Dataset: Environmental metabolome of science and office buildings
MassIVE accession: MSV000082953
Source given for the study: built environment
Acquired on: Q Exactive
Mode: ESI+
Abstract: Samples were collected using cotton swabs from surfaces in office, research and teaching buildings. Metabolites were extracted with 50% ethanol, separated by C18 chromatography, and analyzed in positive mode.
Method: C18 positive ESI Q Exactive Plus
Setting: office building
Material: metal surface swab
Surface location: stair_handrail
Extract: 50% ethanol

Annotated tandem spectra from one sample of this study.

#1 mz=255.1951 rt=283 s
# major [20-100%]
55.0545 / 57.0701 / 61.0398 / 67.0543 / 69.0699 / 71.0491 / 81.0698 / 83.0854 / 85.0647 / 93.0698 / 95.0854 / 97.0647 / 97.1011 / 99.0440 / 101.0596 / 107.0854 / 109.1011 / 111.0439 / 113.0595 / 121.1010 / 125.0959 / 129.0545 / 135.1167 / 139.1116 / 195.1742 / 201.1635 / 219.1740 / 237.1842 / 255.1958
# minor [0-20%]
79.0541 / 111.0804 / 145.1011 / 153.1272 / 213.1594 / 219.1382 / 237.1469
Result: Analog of FA 18:2;O; mass difference -42.0470, -C3H6. 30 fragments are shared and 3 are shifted. So [M+H]+ of C15H26O3. The link is tentative.
Annotated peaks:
- 55.0545: C4H7+
- 57.0701: C4H9+ (C11H18O3 lost)
- 67.0543: C5H7+ (C10H20O3 lost)
- 69.0699: C5H9+ (C10H18O3 lost)
- 71.0491: C4H7O+ (C11H20O2 lost)
- 79.0541: C6H7+ (C9H20O3 lost)
- 81.0698: C6H9+ (C9H18O3 lost)
- 83.0854: C6H11+ (C9H16O3 lost)
- 85.0647: C5H9O+ (C10H18O2 lost)
- 93.0698: C7H9+ (C8H18O3 lost)
- 95.0854: C7H11+ (C8H16O3 lost)
- 97.0647: C6H9O+ (C9H18O2 lost)
- 97.1011: C7H13+ (C8H14O3 lost)
- 107.0854: C8H11+ (C7H16O3 lost)
- 109.1011: C8H13+ (C7H14O3 lost)
- 111.0804: C7H11O+ (C8H16O2 lost)
- 121.1010: C9H13+ (C6H14O3 lost)
- 125.0959: C8H13O+ (C7H14O2 lost)
- 135.1167: C10H15+ (C5H12O3 lost)
- 139.1116: C9H15O+ (C6H12O2 lost)
- 153.1272: C10H17O+ (C5H10O2 lost)
- 201.1635: C15H21+ (3 H2O lost)
- 219.1740: C15H23O+ (2 H2O lost)
- 237.1842: C15H25O2+ (H2O lost)
- 255.1958: C15H27O3+ (precursor)

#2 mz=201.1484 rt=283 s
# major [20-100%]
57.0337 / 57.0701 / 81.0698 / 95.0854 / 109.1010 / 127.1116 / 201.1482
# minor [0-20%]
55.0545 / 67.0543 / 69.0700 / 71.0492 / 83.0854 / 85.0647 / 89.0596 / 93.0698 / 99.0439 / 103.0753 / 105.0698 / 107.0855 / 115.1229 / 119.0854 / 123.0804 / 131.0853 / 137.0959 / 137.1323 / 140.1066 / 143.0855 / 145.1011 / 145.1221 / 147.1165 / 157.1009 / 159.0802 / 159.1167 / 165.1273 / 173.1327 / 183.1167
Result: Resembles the [M+H-H2O]+ spectrum of MG 12:0 (m/z 257.2111); the precursor differs by -C4H8. 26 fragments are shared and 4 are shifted. Ion formula C11H21O3+. The scaffold is a hypothesis.
Annotated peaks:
- 55.0545: C4H7+ (C7H14O3 lost)
- 57.0337: C3H5O+ (C8H16O2 lost)
- 57.0701: C4H9+ (C7H12O3 lost)
- 67.0543: C5H7+ (C6H14O3 lost)
- 69.0700: C5H9+ (C6H12O3 lost)
- 71.0492: C4H7O+ (C7H14O2 lost)
- 81.0698: C6H9+ (C5H12O3 lost)
- 83.0854: C6H11+ (C5H10O3 lost)
- 85.0647: C5H9O+ (C6H12O2 lost)
- 93.0698: C7H9+ (C4H12O3 lost)
- 95.0854: C7H11+ (C4H10O3 lost)
- 103.0753: C5H11O2+ (C6H10O lost)
- 105.0698: C8H9+ (C3H12O3 lost)
- 107.0855: C8H11+ (C3H10O3 lost)
- 109.1010: C8H13+ (C3H8O3 lost)
- 119.0854: C9H11+ (C2H10O3 lost)
- 127.1116: C8H15O+ (C3H6O2 lost)
- 145.1221: C8H17O2+ (C3H4O lost)
- 147.1165: C11H15+ (3 H2O lost)
- 165.1273: C11H17O+ (2 H2O lost)
- 201.1482: C11H21O3+ (precursor)

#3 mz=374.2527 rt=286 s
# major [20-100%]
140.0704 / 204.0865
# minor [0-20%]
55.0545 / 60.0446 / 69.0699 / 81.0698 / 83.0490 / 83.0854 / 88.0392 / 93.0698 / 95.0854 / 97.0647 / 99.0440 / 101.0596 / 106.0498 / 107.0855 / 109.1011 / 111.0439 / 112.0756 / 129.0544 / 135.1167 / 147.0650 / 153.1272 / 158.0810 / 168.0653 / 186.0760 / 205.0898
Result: Formula only (level 4): C19H35NO6, [M+H]+.
Annotated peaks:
- 60.0446: C2H6NO+
- 69.0699: C5H9+
- 88.0392: C3H6NO2+
- 101.0596: C5H9O2+
- 111.0439: C6H7O2+
- 129.0544: C6H9O3+
- 135.1167: C10H15+
- 140.0704: C7H10NO2+
- 147.0650: C6H11O4+
- 153.1272: C10H17O+
- 168.0653: C8H10NO3+
- 186.0760: C8H12NO4+ (C11H24O2 lost)
- 204.0865: C8H14NO5+ (C11H22O lost)

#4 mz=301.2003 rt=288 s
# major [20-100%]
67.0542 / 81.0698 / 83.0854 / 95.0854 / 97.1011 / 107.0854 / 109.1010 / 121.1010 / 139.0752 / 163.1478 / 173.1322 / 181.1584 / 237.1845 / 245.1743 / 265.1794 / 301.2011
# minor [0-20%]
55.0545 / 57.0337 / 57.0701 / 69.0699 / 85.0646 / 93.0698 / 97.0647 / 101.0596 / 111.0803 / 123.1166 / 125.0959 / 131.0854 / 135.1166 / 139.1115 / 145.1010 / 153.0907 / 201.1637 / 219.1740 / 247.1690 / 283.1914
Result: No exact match. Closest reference: Brassylic acid, O=C(O)CCCCCCCCCCCC(=O)O ([M+H]+ 245.1747), shifted by +56.0262 (+C3H4O). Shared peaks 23, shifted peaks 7. Likely C16H28O5, observed as [M+H]+. Treat the relationship as a lead only.
Annotated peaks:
- 55.0545: C4H7+
- 57.0701: C4H9+
- 67.0542: C5H7+
- 69.0699: C5H9+
- 81.0698: C6H9+
- 83.0854: C6H11+
- 85.0646: C5H9O+
- 93.0698: C7H9+
- 95.0854: C7H11+
- 97.0647: C6H9O+
- 97.1011: C7H13+
- 101.0596: C5H9O2+
- 107.0854: C8H11+ (C8H18O5 lost)
- 109.1010: C8H13+ (C8H16O5 lost)
- 111.0803: C7H11O+ (C9H18O4 lost)
- 121.1010: C9H13+ (C7H16O5 lost)
- 123.1166: C9H15+ (C7H14O5 lost)
- 125.0959: C8H13O+ (C8H16O4 lost)
- 131.0854: C10H11+ (C6H18O5 lost)
- 135.1166: C10H15+ (C6H14O5 lost)
- 139.0752: C8H11O2+ (C8H18O3 lost)
- 139.1115: C9H15O+ (C7H14O4 lost)
- 153.0907: C9H13O2+ (C7H16O3 lost)
- 163.1478: C12H19+ (C4H10O5 lost)
- 173.1322: C13H17+ (C3H12O5 lost)
- 181.1584: C12H21O+ (C4H8O4 lost)
- 219.1740: C15H23O+ (CH6O4 lost)
- 237.1845: C15H25O2+ (CH2O2 + H2O lost)
- 245.1743: C13H25O4+ (C3H4O lost)
- 247.1690: C16H23O2+ (3 H2O lost)
- 265.1794: C16H25O3+ (2 H2O lost)
- 301.2011: C16H29O5+ (precursor)

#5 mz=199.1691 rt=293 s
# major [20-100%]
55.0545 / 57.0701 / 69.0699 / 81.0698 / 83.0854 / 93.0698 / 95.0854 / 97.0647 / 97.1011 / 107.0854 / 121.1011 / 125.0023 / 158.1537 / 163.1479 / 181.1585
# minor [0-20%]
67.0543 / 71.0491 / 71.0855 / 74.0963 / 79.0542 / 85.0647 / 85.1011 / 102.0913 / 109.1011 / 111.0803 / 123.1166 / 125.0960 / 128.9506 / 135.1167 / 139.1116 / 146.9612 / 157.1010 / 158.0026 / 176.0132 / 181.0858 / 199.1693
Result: Putatively 5-Dodecanolide (C12H22O2, [M+H]+): C(CCC)CCCC1CCCC(=O)O1.
Annotated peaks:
- 55.0545: C4H7+ (C8H16O2 lost)
- 57.0701: C4H9+ (C8H14O2 lost)
- 67.0543: C5H7+ (C7H16O2 lost)
- 69.0699: C5H9+ (C7H14O2 lost)
- 71.0855: C5H11+ (C7H12O2 lost)
- 79.0542: C6H7+ (C6H16O2 lost)
- 81.0698: C6H9+ (C6H14O2 lost)
- 83.0854: C6H11+ (C6H12O2 lost)
- 85.1011: C6H13+ (C6H10O2 lost)
- 93.0698: C7H9+ (C5H14O2 lost)
- 95.0854: C7H11+ (C5H12O2 lost)
- 97.0647: C6H9O+ (C6H14O lost)
- 97.1011: C7H13+ (C5H10O2 lost)
- 107.0854: C8H11+ (C4H12O2 lost)
- 109.1011: C8H13+ (C4H10O2 lost)
- 111.0803: C7H11O+ (C5H12O lost)
- 121.1011: C9H13+ (C3H10O2 lost)
- 123.1166: C9H15+ (C3H8O2 lost)
- 125.0960: C8H13O+ (C4H10O lost)
- 135.1167: C10H15+ (C2H8O2 lost)
- 139.1116: C9H15O+ (C3H8O lost)
- 163.1479: C12H19+ (2 H2O lost)
- 181.1585: C12H21O+ (H2O lost)
- 199.1693: C12H23O2+ (precursor)
